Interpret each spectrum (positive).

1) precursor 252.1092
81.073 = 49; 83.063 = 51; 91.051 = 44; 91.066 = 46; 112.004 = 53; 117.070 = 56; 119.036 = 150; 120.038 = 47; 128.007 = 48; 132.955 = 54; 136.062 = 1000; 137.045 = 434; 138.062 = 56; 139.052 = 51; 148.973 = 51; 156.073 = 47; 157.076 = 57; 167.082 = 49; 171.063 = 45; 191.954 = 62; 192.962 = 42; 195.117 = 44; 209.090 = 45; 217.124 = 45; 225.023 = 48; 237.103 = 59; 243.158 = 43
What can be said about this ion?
C10H14N5O3+; most likely C10H13N5O3 as [M+H]+. No structure assigned. Confidence 0.94. Elutes at 47 s.
Candidates for C10H13N5O3 [M+H]+, with the chance of each: cordycepin, Nc1ncnc2c1ncn2C1OC(CO)CC1O 0.22; 5'-deoxyadenosine, CC1OC(n2cnc3c(N)ncnc32)C(O)C1O 0.08; something else 0.70
Assigned peaks: 167.082: C8H11N2O2+ loss of C2H3N3O; 137.045: C5H5N4O+ loss of C5H9NO2; 136.062: C5H6N5+ loss of C5H8O3; 119.036: C7H5NO+•

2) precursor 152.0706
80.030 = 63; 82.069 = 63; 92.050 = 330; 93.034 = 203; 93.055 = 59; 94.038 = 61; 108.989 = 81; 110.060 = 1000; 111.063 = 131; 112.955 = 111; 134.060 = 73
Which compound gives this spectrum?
C8H9NO2, seen as [M+H]+; assigned to Acetaminophen, CC(=O)Nc1ccc(O)cc1. Confidence 0.91. Elutes at 128 s.
Candidates for C8H9NO2 [M+H]+, with the chance of each: Acetaminophen, CC(=O)Nc1ccc(O)cc1 0.91; something else 0.09
Assigned peaks: 134.060: C8H8NO+ loss of H2O; 110.060: C6H8NO+ loss of C2H2O; 93.034: C6H5O+ loss of C2H5NO; 92.050: C6H6N+ loss of C2H4O2

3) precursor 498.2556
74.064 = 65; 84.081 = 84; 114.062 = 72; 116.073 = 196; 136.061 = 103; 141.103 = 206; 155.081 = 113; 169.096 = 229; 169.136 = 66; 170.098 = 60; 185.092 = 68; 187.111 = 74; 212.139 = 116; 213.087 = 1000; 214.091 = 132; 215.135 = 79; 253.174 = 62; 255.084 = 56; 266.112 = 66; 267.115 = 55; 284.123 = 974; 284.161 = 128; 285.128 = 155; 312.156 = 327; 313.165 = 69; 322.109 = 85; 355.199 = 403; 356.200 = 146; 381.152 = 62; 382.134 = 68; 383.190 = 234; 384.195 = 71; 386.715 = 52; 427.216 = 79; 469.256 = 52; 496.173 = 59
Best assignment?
C22H36N5O8+; most likely C22H35N5O8 as [M+H]+. No structure assigned. Confidence 0.91. Elutes at 142 s.
Candidates for C22H35N5O8 [M+H]+, with the chance of each: CC(N)C(=O)N1CCCC1C(=O)NC(CC(=O)O)C(=O)NC(C(=O)N1CCCC1C(=O)O)C(C)C (in silico) 0.20; something else 0.80
Assigned peaks: 427.216: C19H31N4O7+ loss of C3H5NO; 383.190: C17H27N4O6+ loss of C5H9NO2; 382.134: C15H20N5O7+ loss of C7H16O; 313.165: C16H25O6+ loss of C6H11N5O2; 312.156: C14H22N3O5+ loss of C8H14N2O3; 284.123: C12H18N3O5+; 266.112: C12H16N3O4+; 213.087: C9H13N2O4+; 212.139: C10H18N3O2+; 187.111: C13H15O+; 185.092: C8H13N2O3+; 155.081: C7H11N2O2+; 141.103: C7H13N2O+; 84.081: C5H10N+

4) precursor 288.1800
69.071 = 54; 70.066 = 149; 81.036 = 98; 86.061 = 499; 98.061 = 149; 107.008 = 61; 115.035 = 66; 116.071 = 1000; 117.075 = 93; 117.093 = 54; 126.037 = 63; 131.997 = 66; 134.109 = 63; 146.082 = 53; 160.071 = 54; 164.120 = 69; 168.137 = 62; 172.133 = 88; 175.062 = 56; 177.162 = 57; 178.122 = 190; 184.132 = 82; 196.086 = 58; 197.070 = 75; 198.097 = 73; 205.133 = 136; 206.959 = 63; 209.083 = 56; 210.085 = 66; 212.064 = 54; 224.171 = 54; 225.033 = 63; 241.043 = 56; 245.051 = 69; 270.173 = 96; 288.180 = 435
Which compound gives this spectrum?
The ion is C14H26NO5+. Confidence 0.95. Elutes at 212 s.
Assigned peaks: 288.180: precursor; 184.132: C10H18NO2+ loss of C4H8O3; 178.122: C11H16NO+ loss of C3H10O4; 172.133: C9H18NO2+ loss of C5H8O3; 168.137: C10H18NO+ loss of C4H8O4; 146.082: C6H12NO3+ loss of C8H14O2; 116.071: C5H10NO2+ loss of C9H16O3

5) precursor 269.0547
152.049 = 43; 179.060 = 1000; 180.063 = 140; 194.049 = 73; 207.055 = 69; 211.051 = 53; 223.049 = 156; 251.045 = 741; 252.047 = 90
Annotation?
Formula C14H8N2O4, ion [M+H]+. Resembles Phenazine-1,6-dicarboxylic acid (O=C(O)c1cccc2nc3c(C(=O)O)cccc3nc12) but not peak for peak; possibly an isomer. Elutes at 222 s.
Assigned peaks: 223.049: C13H7N2O2+ loss of CH2O2; 211.051: C12H7N2O2+ loss of C2H2O2; 179.060: C12H7N2+ loss of C2H2O4; 152.049: C11H6N+ loss of C3H3NO4

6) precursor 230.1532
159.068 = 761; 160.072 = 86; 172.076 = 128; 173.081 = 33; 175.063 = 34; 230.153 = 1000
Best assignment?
C15H20NO+; most likely C15H19NO as [M+H]+. No structure assigned. Confidence 0.99. Elutes at 294 s.
Candidates for C15H19NO [M+H]+, with the chance of each: 2-hexyl-1H-quinolin-4-one, CCCCCCc1cc(=O)c2ccccc2[nH]1 (in silico) 0.19; 2-(2,3-dimethylbutyl)quinoline-4-one, CC(C)C(C)Cc1cc(=O)c2ccccc2[nH]1 0.07; something else 0.74
Assigned peaks: 230.153: precursor; 172.076: C11H10NO+ loss of C4H10; 159.068: C10H9NO+•

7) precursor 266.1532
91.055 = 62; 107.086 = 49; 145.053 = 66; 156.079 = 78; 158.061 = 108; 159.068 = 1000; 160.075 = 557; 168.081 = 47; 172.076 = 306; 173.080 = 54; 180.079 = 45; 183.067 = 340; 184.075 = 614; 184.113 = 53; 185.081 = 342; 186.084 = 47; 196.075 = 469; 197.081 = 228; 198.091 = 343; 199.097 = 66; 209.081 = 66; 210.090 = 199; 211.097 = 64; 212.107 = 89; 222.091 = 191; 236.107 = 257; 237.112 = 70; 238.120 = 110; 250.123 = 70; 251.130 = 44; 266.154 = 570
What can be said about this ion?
Formula only (level 4): C18H19NO, [M+H]+. Elutes at 341 s.
Assigned peaks: 266.154: precursor; 250.123: C17H16NO+ loss of CH4; 236.107: C16H14NO+ loss of C2H6; 222.091: C15H12NO+ loss of C3H8; 212.107: C14H14NO+ loss of C4H6; 210.090: C14H12NO+ loss of C4H8; 198.091: C13H12NO+ loss of C5H8; 196.075: C13H10NO+ loss of C5H10; 184.113: C13H14N+ loss of C5H6O; 184.075: C12H10NO+ loss of C6H10; 183.067: C12H9NO+•; 172.076: C11H10NO+ loss of C7H10; 168.081: C12H10N+ loss of C6H10O; 160.075: C10H10NO+ loss of C8H10; 159.068: C10H9NO+•; 158.061: C10H8NO+ loss of C8H12; 107.086: C8H11+ loss of C10H9NO; 91.055: C7H7+ loss of C11H13NO

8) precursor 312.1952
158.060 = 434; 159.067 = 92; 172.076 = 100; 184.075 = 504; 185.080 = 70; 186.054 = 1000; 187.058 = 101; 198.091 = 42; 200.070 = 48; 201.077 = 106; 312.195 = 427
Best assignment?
Best formula C20H25NO2 as [M+H]+; not identified further. Elutes at 380 s.
Assigned peaks: 312.195: precursor; 201.077: C12H11NO2+•; 200.070: C12H10NO2+ loss of C8H16; 198.091: C13H12NO+ loss of C7H14O; 186.054: C11H8NO2+ loss of C9H18; 184.075: C12H10NO+ loss of C8H16O; 172.076: C11H10NO+ loss of C9H16O; 158.060: C10H8NO+ loss of C10H18O

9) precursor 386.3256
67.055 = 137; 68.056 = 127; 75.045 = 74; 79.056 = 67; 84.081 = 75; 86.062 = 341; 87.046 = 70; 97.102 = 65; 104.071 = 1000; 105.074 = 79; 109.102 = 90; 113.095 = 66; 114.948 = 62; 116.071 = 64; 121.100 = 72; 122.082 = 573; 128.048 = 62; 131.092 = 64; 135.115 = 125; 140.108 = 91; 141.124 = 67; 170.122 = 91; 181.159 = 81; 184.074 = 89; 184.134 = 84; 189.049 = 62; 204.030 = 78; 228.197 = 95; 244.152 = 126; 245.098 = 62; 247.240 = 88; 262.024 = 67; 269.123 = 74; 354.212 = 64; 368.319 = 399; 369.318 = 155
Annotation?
The ion is C22H44NO4+. Confidence 0.98. Elutes at 388 s.
Assigned peaks: 228.197: C13H26NO2+ loss of C9H18O2; 181.159: C12H21O+; 122.082: C4H12NO3+; 121.100: C9H13+; 116.071: C5H10NO2+; 113.095: C7H13O+; 109.102: C8H13+; 104.071: C4H10NO2+; 97.102: C7H13+; 84.081: C5H10N+; 75.045: C3H7O2+; 67.055: C5H7+

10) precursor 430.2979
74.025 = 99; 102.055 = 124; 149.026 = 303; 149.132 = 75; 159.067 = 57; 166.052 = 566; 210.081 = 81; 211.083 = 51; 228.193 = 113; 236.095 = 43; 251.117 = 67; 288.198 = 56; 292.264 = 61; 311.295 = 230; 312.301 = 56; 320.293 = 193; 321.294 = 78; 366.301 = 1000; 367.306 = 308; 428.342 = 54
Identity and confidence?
C23H44NO4S+; most likely C23H43NO4S as [M+H]+. No structure assigned. Confidence 0.92. Elutes at 451 s.
Assigned peaks: 366.301: C22H40NO3+ loss of CH4OS; 320.293: C21H38NO+ loss of C2H6O3S; 311.295: C20H39O2+ loss of C3H5NO2S; 292.264: C19H34NO+ loss of C4H10O3S; 288.198: C15H30NO2S+ loss of C8H14O2; 236.095: C9H18NO4S+ loss of C14H26; 166.052: C5H12NO3S+; 149.132: C11H17+; 102.055: C4H8NO2+

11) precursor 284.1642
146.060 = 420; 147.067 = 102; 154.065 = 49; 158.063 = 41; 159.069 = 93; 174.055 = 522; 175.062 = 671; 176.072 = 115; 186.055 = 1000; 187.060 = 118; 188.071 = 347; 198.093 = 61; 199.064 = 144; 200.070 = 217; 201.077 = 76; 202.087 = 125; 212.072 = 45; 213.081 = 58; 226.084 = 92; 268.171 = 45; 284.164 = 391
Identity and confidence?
Ion C18H22NO2+; neutral C18H21NO2, RDBE 9; structure open. Elutes at 453 s.
Assigned peaks: 284.164: precursor; 212.072: C13H10NO2+ loss of C5H12; 202.087: C12H12NO2+ loss of C6H10; 200.070: C12H10NO2+ loss of C6H12; 199.064: C12H9NO2+•; 188.071: C11H10NO2+ loss of C7H12; 186.055: C11H8NO2+ loss of C7H14; 175.062: C10H9NO2+•; 174.055: C10H8NO2+ loss of C8H14; 154.065: C11H8N+ loss of C7H14O2; 147.067: C9H9NO+•; 146.060: C9H8NO+ loss of C9H14O

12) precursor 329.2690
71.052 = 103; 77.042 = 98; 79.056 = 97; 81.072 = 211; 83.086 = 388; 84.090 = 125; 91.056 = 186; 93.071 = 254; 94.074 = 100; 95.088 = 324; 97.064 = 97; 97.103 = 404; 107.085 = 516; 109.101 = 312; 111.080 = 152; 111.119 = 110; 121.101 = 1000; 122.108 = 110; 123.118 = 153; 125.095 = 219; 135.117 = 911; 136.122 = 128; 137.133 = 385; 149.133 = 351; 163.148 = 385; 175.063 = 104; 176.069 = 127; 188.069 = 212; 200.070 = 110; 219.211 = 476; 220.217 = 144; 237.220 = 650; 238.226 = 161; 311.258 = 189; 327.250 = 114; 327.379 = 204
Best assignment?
C19H37O4+; most likely C19H36O4 as [M+H]+. No structure assigned. Confidence 0.96. Elutes at 463 s.
Assigned peaks: 311.258: C19H35O3+ loss of H2O; 237.220: C16H29O+ loss of C3H8O3; 219.211: C16H27+ loss of C3H10O4; 163.148: C12H19+ loss of C7H18O4; 149.133: C11H17+ loss of C8H20O4; 135.117: C10H15+ loss of C9H22O4; 121.101: C9H13+; 111.080: C7H11O+; 109.101: C8H13+; 107.085: C8H11+; 97.064: C6H9O+; 83.086: C6H11+

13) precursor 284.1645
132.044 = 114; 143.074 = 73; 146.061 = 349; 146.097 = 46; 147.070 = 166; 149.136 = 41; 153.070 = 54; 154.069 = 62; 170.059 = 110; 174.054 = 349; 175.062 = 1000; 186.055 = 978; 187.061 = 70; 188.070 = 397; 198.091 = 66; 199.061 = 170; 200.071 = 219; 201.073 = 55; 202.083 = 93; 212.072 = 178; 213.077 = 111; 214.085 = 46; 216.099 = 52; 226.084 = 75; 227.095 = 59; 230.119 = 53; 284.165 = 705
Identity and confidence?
Precursor ion composition C18H22NO2+; no structure assigned. Elutes at 533 s.
Assigned peaks: 284.165: precursor; 230.119: C14H16NO2+ loss of C4H6; 214.085: C13H12NO2+ loss of C5H10; 213.077: C13H11NO2+•; 212.072: C13H10NO2+ loss of C5H12; 200.071: C12H10NO2+ loss of C6H12; 198.091: C13H12NO+ loss of C5H10O; 188.070: C11H10NO2+ loss of C7H12; 186.055: C11H8NO2+ loss of C7H14; 175.062: C10H9NO2+•; 174.054: C10H8NO2+ loss of C8H14; 170.059: C11H8NO+ loss of C7H14O; 153.070: C12H9+ loss of C6H13NO2; 146.097: C10H12N+ loss of C8H10O2; 146.061: C9H8NO+ loss of C9H14O; 132.044: C8H6NO+ loss of C10H16O

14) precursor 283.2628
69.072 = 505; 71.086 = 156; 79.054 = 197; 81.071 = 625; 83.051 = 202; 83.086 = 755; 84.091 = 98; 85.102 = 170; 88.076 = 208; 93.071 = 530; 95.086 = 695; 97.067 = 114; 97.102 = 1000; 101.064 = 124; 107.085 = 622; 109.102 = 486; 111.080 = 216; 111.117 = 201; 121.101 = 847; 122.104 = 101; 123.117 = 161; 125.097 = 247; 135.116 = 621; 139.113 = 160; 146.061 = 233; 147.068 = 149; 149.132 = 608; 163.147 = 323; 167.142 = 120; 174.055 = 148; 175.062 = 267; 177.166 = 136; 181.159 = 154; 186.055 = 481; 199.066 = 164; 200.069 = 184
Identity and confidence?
The ion is C18H35O2+. Confidence 1.00. Elutes at 546 s.
Assigned peaks: 181.159: C12H21O+ loss of C6H14O; 167.142: C11H19O+ loss of C7H16O; 149.132: C11H17+ loss of C7H18O2; 135.116: C10H15+ loss of C8H20O2; 125.097: C8H13O+ loss of C10H22O; 123.117: C9H15+ loss of C9H20O2; 121.101: C9H13+ loss of C9H22O2; 111.117: C8H15+ loss of C10H20O2; 111.080: C7H11O+ loss of C11H24O; 109.102: C8H13+ loss of C10H22O2; 107.085: C8H11+ loss of C10H24O2; 97.102: C7H13+ loss of C11H22O2; 95.086: C7H11+ loss of C11H24O2; 85.102: C6H13+ loss of C12H22O2; 83.086: C6H11+; 79.054: C6H7+; 71.086: C5H11+

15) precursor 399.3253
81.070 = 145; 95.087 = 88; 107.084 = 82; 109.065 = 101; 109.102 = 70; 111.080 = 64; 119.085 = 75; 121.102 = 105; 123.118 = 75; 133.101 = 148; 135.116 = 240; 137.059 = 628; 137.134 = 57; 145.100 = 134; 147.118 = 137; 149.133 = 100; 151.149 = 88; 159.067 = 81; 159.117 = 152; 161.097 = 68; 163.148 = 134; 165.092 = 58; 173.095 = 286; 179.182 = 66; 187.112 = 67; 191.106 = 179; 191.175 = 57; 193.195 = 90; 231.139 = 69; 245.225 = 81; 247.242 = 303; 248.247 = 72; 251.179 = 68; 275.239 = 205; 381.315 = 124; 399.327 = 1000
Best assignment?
The ion is C27H43O2+. Confidence 1.00. Elutes at 579 s.
Assigned peaks: 399.327: precursor; 381.315: C27H41O+ loss of H2O; 247.242: C18H31+ loss of C9H12O2; 245.225: C18H29+ loss of C9H14O2; 193.195: C14H25+; 191.106: C12H15O2+; 187.112: C13H15O+; 173.095: C12H13O+; 165.092: C10H13O2+; 163.148: C12H19+; 159.117: C12H15+; 149.133: C11H17+; 145.100: C11H13+; 137.059: C8H9O2+; 135.116: C10H15+; 133.101: C10H13+; 119.085: C9H11+; 111.080: C7H11O+; 109.102: C8H13+; 109.065: C7H9O+; 81.070: C6H9+

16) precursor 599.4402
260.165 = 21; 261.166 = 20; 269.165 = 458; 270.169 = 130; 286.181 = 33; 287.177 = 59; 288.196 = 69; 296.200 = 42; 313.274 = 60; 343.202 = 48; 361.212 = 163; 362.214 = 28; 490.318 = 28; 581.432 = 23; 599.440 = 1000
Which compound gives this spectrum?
Precursor ion composition C36H59N2O5+; no structure assigned. Elutes at 618 s.
Assigned peaks: 599.440: precursor; 581.432: C36H57N2O4+ loss of H2O; 361.212: C20H29N2O4+; 343.202: C20H27N2O3+; 313.274: C19H37O3+; 296.200: C20H26NO+; 288.196: C18H26NO2+; 287.177: C17H23N2O2+; 286.181: C18H24NO2+; 269.165: C17H21N2O+; 260.165: C16H22NO2+

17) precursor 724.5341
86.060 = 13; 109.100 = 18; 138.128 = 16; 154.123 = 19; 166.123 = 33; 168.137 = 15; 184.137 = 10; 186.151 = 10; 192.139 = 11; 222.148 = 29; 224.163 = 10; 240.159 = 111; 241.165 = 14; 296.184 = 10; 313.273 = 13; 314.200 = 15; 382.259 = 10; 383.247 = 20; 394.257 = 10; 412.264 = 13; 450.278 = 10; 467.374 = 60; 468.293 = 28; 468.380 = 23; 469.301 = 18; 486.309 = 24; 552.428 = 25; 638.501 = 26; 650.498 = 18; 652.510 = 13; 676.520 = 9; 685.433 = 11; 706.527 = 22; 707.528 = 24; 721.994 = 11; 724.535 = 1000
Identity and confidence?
C41H74NO9+ fits the precursor and fragments; [M+H]+ of C41H73NO9. Structure not assigned. Elutes at 650 s.
Assigned peaks: 724.535: precursor; 707.528: C41H73NO8+•; 706.527: C41H72NO8+ loss of H2O; 650.498: C38H68NO7+ loss of C3H6O2; 638.501: C37H68NO7+ loss of C4H6O2; 552.428: C32H58NO6+ loss of C9H16O3; 469.301: C25H43NO7+•; 468.293: C25H42NO7+; 467.374: C28H51O5+; 394.257: C22H36NO5+; 383.247: C24H33NO3+•; 382.259: C21H36NO5+; 313.273: C19H37O3+; 296.184: C16H26NO4+; 240.159: C13H22NO3+; 222.148: C13H20NO2+; 192.139: C12H18NO+; 166.123: C10H16NO+; 154.123: C9H16NO+; 138.128: C9H16N+; 109.100: C8H13+; 86.060: C4H8NO+

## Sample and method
Organism or sample type: Pseudomonas aeruginosa
MS platform: impact
This injection: time: 72 h; setting: static 24-well plate, 37 C; medium: Romling artificial sputum medium; porcine gastric mucin % w/v: 0.5; strain: PAO1
Title: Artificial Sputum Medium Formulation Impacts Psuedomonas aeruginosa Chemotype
